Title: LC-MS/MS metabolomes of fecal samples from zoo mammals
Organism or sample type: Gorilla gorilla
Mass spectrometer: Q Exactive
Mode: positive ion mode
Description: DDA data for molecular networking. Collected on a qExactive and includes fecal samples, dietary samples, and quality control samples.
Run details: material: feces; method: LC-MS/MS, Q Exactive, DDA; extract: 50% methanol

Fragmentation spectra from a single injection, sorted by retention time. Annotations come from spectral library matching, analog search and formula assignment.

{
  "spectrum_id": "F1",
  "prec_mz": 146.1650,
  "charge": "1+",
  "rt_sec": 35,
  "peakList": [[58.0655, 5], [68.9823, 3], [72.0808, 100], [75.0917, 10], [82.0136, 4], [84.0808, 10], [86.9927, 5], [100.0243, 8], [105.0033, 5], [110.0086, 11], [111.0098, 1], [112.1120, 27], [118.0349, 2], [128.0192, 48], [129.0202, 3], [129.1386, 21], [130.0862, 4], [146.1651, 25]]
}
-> C7H19N3, seen as [M+H]+; assigned to spermidine, NCCCCNCCCN. Class: Organonitrogen compounds. Confidence 0.91.
Possible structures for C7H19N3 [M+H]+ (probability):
  spermidine, NCCCCNCCCN 0.91
  other 0.09
Peaks:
  m/z 146.1651 precursor
  m/z 129.1386 C7H17N2+
  m/z 75.0917 C3H11N2+
  m/z 72.0808 C4H10N+ (*CCCCN)
  m/z 58.0655 C3H8N+

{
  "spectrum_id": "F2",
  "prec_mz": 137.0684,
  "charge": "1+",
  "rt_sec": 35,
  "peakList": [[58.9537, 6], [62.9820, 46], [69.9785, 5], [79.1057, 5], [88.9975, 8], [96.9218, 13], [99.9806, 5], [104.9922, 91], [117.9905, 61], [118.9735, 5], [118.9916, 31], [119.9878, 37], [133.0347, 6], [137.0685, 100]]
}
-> Not annotated.

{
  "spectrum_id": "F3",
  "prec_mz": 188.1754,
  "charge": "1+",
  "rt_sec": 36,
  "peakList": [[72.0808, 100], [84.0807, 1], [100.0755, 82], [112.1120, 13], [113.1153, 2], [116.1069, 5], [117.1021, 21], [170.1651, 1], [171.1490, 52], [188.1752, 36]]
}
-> Putatively N1-Acetylspermidine (C9H21N3O, [M+H]+): CC(=O)NCCCNCCCCN. Compound class: Organic acids and derivatives / Carboximidic acids and derivatives.
Peaks:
  m/z 188.1752 precursor
  m/z 171.1490 C9H19N2O+
  m/z 170.1651 C9H20N3+
  m/z 117.1021 C5H13N2O+ (*NCCCNC(C)=O)
  m/z 112.1120 C7H14N+
  m/z 100.0755 C5H10NO+ (*CCCNC(C)=O)
  m/z 84.0807 C5H10N+
  m/z 72.0808 C4H10N+ (*CCCCN)

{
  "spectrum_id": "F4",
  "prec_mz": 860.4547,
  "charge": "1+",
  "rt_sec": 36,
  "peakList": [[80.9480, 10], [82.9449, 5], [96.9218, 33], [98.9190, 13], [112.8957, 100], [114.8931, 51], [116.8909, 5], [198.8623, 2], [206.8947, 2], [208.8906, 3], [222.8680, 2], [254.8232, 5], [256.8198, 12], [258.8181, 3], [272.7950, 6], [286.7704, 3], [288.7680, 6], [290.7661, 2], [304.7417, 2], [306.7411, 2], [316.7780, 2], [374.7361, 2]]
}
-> Not annotated.

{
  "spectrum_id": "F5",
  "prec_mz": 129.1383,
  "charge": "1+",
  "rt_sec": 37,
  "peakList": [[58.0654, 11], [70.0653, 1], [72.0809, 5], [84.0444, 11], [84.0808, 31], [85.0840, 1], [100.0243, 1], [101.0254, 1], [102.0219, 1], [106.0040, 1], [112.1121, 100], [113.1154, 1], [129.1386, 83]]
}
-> Ion formula C7H17N2+; adduct and structure open. Confidence 1.00.
Peaks:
  m/z 129.1386 precursor
  m/z 112.1121 C7H14N+
  m/z 84.0808 C5H10N+
  m/z 72.0809 C4H10N+
  m/z 58.0654 C3H8N+
